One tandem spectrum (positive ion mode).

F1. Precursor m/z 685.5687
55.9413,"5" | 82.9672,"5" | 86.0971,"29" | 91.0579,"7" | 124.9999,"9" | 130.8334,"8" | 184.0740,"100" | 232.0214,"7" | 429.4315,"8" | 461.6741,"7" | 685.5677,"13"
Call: Unknown. tR 7.4 min.

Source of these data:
Sample origin: Homo sapiens
Study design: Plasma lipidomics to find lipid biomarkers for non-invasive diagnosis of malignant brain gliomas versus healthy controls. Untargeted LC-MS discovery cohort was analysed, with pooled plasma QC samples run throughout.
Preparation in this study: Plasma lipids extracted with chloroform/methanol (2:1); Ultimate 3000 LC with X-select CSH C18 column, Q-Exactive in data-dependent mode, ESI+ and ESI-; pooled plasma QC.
Material: plasma
Extract: chloroform/methanol (2:1)
Method: positive mode (ESI+)
Project: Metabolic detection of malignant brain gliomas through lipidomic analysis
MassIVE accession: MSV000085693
